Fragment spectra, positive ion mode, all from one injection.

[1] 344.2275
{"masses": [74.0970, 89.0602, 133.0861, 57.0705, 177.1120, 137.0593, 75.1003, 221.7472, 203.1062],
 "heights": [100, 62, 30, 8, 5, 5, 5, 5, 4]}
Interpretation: The ion is C14H34NO8+. Likely class: Organooxygen compounds. (p = 1.00). Observed at 1.6 min.
Annotated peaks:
  57.0705 = C4H9+
  89.0602 = C4H9O2+
  137.0593 = C8H9O2+
  177.1120 = C8H17O4+

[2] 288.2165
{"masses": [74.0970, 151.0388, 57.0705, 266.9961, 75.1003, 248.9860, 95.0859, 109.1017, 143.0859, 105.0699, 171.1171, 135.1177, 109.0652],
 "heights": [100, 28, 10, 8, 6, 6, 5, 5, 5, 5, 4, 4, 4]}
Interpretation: The ion is C15H30NO4+. (p = 1.00). Observed at 1.8 min.
Annotated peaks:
  57.0705 = C4H9+
  95.0859 = C7H11+
  105.0699 = C8H9+
  109.0652 = C7H9O+
  109.1017 = C8H13+
  143.0859 = C11H11+

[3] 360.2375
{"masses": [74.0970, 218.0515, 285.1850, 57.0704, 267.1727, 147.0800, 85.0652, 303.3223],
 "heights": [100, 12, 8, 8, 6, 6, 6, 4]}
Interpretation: The ion is C18H34NO6+. (p = 0.96). Observed at 1.8 min.
Annotated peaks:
  57.0704 = C4H9+
  74.0970 = C4H12N+
  85.0652 = C5H9O+

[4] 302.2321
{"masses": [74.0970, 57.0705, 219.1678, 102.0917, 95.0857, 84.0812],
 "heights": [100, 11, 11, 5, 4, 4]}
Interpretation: The ion is C16H32NO4+. (p = 0.97). Observed at 1.8 min.
Annotated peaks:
  57.0705 = C4H9+
  95.0857 = C7H11+

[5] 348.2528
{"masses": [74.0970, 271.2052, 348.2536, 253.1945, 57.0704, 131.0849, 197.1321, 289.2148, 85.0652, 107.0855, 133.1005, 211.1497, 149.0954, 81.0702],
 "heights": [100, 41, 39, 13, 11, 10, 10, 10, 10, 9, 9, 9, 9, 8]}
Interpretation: The ion is C21H34NO3+. (p = 1.00). Observed at 1.9 min.
Annotated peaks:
  57.0704 = C4H9+
  81.0702 = C6H9+
  85.0652 = C5H9O+
  107.0855 = C8H11+
  253.1945 = C19H25+ loss of C2H9NO3
  271.2052 = C19H27O+ loss of C2H7NO2
  348.2536 = C21H34NO3+ precursor

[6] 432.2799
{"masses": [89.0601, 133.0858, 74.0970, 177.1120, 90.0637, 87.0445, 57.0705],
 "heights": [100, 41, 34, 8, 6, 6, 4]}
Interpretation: The ion is C18H42NO10+. Likely class: Organooxygen compounds. (p = 1.00). Observed at 2.1 min.
Annotated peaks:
  57.0705 = C4H9+
  87.0445 = C4H7O2+
  89.0601 = C4H9O2+
  177.1120 = C8H17O4+

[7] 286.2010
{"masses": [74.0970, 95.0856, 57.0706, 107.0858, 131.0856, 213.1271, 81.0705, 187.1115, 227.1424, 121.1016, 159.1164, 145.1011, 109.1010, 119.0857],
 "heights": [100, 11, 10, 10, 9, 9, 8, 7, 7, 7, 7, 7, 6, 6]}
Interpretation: The ion is C15H28NO4+. (p = 1.00). Observed at 2.2 min.
Annotated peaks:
  57.0706 = C4H9+
  81.0705 = C6H9+
  95.0856 = C7H11+
  107.0858 = C8H11+
  109.1010 = C8H13+
  119.0857 = C9H11+
  187.1115 = C13H15O+ loss of C2H13NO3

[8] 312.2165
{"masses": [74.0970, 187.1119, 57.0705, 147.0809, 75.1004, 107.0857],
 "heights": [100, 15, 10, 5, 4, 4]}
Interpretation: The ion is C17H30NO4+. (p = 0.99). Observed at 2.2 min.
Annotated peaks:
  57.0705 = C4H9+
  107.0857 = C8H11+

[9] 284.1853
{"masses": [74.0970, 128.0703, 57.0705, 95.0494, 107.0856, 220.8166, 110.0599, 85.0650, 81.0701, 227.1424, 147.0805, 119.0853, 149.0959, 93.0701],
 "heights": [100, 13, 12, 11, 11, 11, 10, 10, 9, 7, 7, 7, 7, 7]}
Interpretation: The ion is C15H26NO4+. (p = 1.00). Observed at 2.4 min.
Annotated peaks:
  57.0705 = C4H9+
  81.0701 = C6H9+
  85.0650 = C5H9O+
  93.0701 = C7H9+
  95.0494 = C6H7O+
  107.0856 = C8H11+
  119.0853 = C9H11+

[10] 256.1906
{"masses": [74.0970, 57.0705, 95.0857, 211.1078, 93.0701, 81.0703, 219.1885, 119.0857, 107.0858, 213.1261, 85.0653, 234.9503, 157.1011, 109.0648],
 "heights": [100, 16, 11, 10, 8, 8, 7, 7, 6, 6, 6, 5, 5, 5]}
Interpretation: The ion is C14H26NO3+. (p = 1.00). Observed at 2.4 min.
Annotated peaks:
  57.0705 = C4H9+
  81.0703 = C6H9+
  85.0653 = C5H9O+
  93.0701 = C7H9+
  95.0857 = C7H11+
  107.0858 = C8H11+
  109.0648 = C7H9O+
  119.0857 = C9H11+

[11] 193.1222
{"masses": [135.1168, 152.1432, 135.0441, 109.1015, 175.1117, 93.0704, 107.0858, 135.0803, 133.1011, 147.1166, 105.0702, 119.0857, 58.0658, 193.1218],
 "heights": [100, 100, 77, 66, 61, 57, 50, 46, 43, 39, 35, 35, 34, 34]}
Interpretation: The ion is C12H17O2+. (p = 0.99). Observed at 2.4 min.
Annotated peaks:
  93.0704 = C7H9+
  105.0702 = C8H9+ loss of C4H8O2
  107.0858 = C8H11+ loss of C4H6O2
  109.1015 = C8H13+ loss of C4H4O2
  119.0857 = C9H11+ loss of C3H6O2
  135.0441 = C8H7O2+ loss of C4H10
  135.0803 = C9H11O+ loss of C3H6O
  175.1117 = C12H15O+ loss of H2O
  193.1218 = C12H17O2+ precursor

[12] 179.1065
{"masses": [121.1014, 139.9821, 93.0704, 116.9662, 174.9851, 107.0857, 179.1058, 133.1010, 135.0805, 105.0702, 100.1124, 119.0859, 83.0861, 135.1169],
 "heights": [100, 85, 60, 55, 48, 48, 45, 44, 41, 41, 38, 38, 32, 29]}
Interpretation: The ion is C11H15O2+. (p = 1.00). Observed at 2.5 min.
Annotated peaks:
  83.0861 = C6H11+ loss of C5H4O2
  93.0704 = C7H9+ loss of C4H6O2
  105.0702 = C8H9+ loss of C3H6O2
  107.0857 = C8H11+ loss of C3H4O2
  119.0859 = C9H11+ loss of C2H4O2
  135.0805 = C9H11O+ loss of C2H4O
  179.1058 = C11H15O2+ precursor

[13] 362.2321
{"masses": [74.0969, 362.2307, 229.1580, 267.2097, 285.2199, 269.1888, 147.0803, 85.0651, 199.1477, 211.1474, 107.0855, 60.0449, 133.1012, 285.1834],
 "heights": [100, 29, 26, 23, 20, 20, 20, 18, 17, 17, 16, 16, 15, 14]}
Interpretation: The ion is C21H32NO4+. (p = 0.97). Observed at 2.5 min.
Annotated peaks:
  60.0449 = C2H6NO+
  74.0969 = C4H12N+
  85.0651 = C5H9O+
  107.0855 = C8H11+
  199.1477 = C15H19+
  211.1474 = C16H19+
  229.1580 = C16H21O+
  362.2307 = C21H32NO4+ precursor

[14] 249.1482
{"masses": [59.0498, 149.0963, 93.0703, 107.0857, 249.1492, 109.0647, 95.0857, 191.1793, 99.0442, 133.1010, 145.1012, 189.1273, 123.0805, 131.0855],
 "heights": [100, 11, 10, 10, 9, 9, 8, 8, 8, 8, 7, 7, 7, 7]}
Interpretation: C15H21O3+; most likely C15H20O3 as [M+H]+. No structure assigned. (p = 0.92). Observed at 2.5 min.
Annotated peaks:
  59.0498 = C3H7O+
  93.0703 = C7H9+
  95.0857 = C7H11+
  99.0442 = C5H7O2+
  107.0857 = C8H11+
  109.0647 = C7H9O+
  123.0805 = C8H11O+
  189.1273 = C13H17O+ loss of C2H4O2
  249.1492 = C15H21O3+ precursor

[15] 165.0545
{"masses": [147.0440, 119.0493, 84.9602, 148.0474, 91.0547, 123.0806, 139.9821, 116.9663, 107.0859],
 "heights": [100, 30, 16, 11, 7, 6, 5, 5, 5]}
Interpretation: The ion is C9H9O3+. (p = 1.00). Observed at 2.6 min.
Annotated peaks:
  91.0547 = C7H7+ loss of C2H2O3
  119.0493 = C8H7O+ loss of CH2O2
  147.0440 = C9H7O2+ loss of H2O

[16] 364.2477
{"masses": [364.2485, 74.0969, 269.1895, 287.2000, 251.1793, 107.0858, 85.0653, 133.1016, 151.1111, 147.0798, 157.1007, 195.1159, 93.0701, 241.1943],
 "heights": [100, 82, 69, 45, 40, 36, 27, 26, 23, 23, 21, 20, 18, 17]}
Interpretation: The ion is C21H34NO4+. (p = 1.00). Observed at 2.6 min.
Annotated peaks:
  85.0653 = C5H9O+
  93.0701 = C7H9+
  107.0858 = C8H11+
  151.1111 = C10H15O+
  251.1793 = C19H23+
  269.1895 = C19H25O+ loss of C2H9NO3
  287.2000 = C19H27O2+ loss of C2H7NO2
  364.2485 = C21H34NO4+ precursor

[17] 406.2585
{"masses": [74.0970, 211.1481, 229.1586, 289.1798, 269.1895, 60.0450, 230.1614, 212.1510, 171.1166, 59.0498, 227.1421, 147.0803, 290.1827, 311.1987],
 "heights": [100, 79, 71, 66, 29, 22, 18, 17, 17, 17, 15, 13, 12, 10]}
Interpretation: The ion is C23H36NO5+. (p = 0.99). Observed at 2.8 min.
Annotated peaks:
  59.0498 = C3H7O+
  211.1481 = C16H19+
  229.1586 = C16H21O+
  269.1895 = C19H25O+
  289.1798 = C18H25O3+

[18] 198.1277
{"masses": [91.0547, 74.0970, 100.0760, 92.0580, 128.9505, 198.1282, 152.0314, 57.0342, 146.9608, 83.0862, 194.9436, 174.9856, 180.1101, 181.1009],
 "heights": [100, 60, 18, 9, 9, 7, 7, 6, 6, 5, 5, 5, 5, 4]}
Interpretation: The ion is C14H16N+. (p = 1.00). Observed at 2.8 min.
Annotated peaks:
  83.0862 = C6H11+
  91.0547 = C7H7+
  181.1009 = C14H13+ loss of NH3
  198.1282 = C14H16N+ precursor

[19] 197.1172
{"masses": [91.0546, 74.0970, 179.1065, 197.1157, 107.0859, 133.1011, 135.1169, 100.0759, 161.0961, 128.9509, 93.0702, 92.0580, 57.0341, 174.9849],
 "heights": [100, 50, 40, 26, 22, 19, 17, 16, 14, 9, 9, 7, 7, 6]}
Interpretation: The ion is C11H17O3+. (p = 1.00). Observed at 2.8 min.
Annotated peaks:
  57.0341 = C3H5O+
  91.0546 = C7H7+
  93.0702 = C7H9+
  107.0859 = C8H11+ loss of C3H6O3
  161.0961 = C11H13O+ loss of 2 H2O
  179.1065 = C11H15O2+ loss of H2O
  197.1157 = C11H17O3+ precursor

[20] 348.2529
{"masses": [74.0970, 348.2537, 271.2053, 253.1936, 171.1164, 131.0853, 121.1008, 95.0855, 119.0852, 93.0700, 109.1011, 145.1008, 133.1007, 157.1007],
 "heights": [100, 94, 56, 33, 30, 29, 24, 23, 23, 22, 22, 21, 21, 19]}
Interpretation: The ion is C21H34NO3+. (p = 1.00). Observed at 2.9 min.
Annotated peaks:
  93.0700 = C7H9+
  95.0855 = C7H11+
  109.1011 = C8H13+
  119.0852 = C9H11+
  271.2053 = C19H27O+ loss of C2H7NO2
  348.2537 = C21H34NO3+ precursor

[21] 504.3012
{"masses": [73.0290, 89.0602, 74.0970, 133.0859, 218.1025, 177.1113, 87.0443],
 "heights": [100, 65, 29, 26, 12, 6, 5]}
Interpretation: The ion is C21H46NO12+. Likely class: Carboxylic acids and derivatives. (p = 0.97). Observed at 2.9 min.
Annotated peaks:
  73.0290 = C3H5O2+
  87.0443 = C4H7O2+
  89.0602 = C4H9O2+
  218.1025 = C9H16NO5+

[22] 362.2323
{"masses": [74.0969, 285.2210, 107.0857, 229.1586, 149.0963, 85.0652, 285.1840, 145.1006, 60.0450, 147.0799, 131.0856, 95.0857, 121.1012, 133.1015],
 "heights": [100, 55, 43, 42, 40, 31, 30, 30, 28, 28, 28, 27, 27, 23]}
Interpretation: The ion is C21H32NO4+. (p = 0.97). Observed at 2.9 min.
Annotated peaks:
  60.0450 = C2H6NO+
  74.0969 = C4H12N+
  85.0652 = C5H9O+
  95.0857 = C7H11+
  107.0857 = C8H11+
  229.1586 = C16H21O+
  285.2210 = C20H29O+ loss of CH3NO3

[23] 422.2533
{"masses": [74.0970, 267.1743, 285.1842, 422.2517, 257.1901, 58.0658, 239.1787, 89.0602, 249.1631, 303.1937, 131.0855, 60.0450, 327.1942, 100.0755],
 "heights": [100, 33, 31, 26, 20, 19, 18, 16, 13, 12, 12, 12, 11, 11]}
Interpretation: The ion is C23H36NO6+. (p = 0.95). Observed at 2.9 min.
Annotated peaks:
  257.1901 = C18H25O+
  422.2517 = C23H36NO6+ precursor

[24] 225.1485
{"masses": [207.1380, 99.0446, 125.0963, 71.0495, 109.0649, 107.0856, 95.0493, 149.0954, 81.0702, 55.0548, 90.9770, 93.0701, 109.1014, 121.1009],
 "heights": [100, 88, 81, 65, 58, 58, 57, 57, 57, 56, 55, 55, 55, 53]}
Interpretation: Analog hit: FA 18:3;O2 | [M+H-H2O]+ | delta -68.0626 | -C5H8. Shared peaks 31, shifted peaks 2. Ion formula C13H21O3+. The link is tentative. Observed at 3.0 min.
Annotated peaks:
  55.0548 = C4H7+
  71.0495 = C4H7O+
  81.0702 = C6H9+
  93.0701 = C7H9+
  95.0493 = C6H7O+
  107.0856 = C8H11+
  109.0649 = C7H9O+
  109.1014 = C8H13+
  125.0963 = C8H13O+
  207.1380 = C13H19O2+ loss of H2O

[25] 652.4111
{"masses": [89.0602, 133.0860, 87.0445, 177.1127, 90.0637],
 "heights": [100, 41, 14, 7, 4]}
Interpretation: Level 3: C28H58O15 | [M+NH4]+ | HO-PEG14-OH or isomer | OCCOCCOCCOCCOCCOCCOCCOCCOCCOCCOCCOCCOCCOCCO. Observed at 3.0 min.
Annotated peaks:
  87.0445 = C4H7O2+
  89.0602 = C4H9O2+
  177.1127 = C8H17O4+

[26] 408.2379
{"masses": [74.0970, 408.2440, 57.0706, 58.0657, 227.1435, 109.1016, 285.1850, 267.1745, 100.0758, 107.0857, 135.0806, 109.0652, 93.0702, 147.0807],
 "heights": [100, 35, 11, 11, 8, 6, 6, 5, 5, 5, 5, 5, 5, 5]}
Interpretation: The ion is C22H34NO6+. (p = 0.99). Observed at 3.1 min.
Annotated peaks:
  57.0706 = C4H9+
  58.0657 = C3H8N+
  74.0970 = C4H12N+
  93.0702 = C7H9+
  100.0758 = C5H10NO+
  107.0857 = C8H11+
  109.0652 = C7H9O+
  109.1016 = C8H13+
  135.0806 = C9H11O+
  227.1435 = C16H19O+
  267.1745 = C19H23O+
  285.1850 = C19H25O2+

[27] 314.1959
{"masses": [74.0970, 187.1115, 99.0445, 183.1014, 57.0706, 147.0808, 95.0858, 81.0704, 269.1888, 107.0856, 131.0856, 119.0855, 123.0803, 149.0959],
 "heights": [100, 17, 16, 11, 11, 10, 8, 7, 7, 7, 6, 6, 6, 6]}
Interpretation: The ion is C16H28NO5+. (p = 0.99). Observed at 3.2 min.
Annotated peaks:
  57.0706 = C4H9+
  81.0704 = C6H9+
  95.0858 = C7H11+
  99.0445 = C5H7O2+
  107.0856 = C8H11+
  119.0855 = C9H11+
  123.0803 = C8H11O+
  183.1014 = C10H15O3+
  187.1115 = C13H15O+

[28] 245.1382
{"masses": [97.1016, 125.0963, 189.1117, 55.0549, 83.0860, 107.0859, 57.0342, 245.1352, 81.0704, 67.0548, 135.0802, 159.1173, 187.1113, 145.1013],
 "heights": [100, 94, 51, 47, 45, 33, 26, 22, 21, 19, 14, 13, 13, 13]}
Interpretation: The ion is C12H21O5+. (p = 1.00). Observed at 3.2 min.
Annotated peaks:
  55.0549 = C4H7+
  57.0342 = C3H5O+
  67.0548 = C5H7+
  81.0704 = C6H9+
  83.0860 = C6H11+
  97.1016 = C7H13+
  107.0859 = C8H11+
  125.0963 = C8H13O+
  135.0802 = C9H11O+
  189.1117 = C9H17O4+ loss of C3H4O

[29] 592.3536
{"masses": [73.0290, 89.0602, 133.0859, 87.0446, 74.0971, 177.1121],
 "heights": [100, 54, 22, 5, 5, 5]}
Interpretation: C25H54NO14+; most likely C25H50O14 as [M+NH4]+. No structure assigned. Likely class: Carboxylic acids and derivatives. (p = 0.98). Observed at 3.2 min.
Annotated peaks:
  73.0290 = C3H5O2+
  87.0446 = C4H7O2+
  89.0602 = C4H9O2+
  177.1121 = C8H17O4+
Structure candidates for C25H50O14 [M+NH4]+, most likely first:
  O=COCCOCCOCCOCCOCCOCCOCCOCCOCCOCCOCCOCCO (in silico): 19%
  COC(=O)COCCOCCOCCOCCOCCOCCOCCOCCOCCOCCOCCO: 5%
  O=C(O)CCOCCOCCOCCOCCOCCOCCOCCOCCOCCOCCOCCO: 4%
  none of these: 72%

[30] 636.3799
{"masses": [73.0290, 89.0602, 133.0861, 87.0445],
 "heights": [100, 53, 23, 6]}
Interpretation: C27H58NO15+; most likely C27H54O15 as [M+NH4]+. No structure assigned. Likely class: Carboxylic acids and derivatives. (p = 0.98). Observed at 3.4 min.
Annotated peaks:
  73.0290 = C3H5O2+
  87.0445 = C4H7O2+
  89.0602 = C4H9O2+
Structure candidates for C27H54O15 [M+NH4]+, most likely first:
  O=C(O)CCOCCOCCOCCOCCOCCOCCOCCOCCOCCOCCOCCOCCO: 16%
  O=COCCOCCOCCOCCOCCOCCOCCOCCOCCOCCOCCOCCOCCO (in silico): 11%
  COC(=O)COCCOCCOCCOCCOCCOCCOCCOCCOCCOCCOCCOCCO: 7%
  none of these: 66%

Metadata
Source given for the study: environmental samples
Instrument: Q Exactive HF
Preparation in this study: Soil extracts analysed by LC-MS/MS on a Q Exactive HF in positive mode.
Material: forest soil
Method: positive mode LC-MS/MS, Q Exactive HF
Setting: forest
Data set: Tuebingen Forest Soil Meta-Metabolome
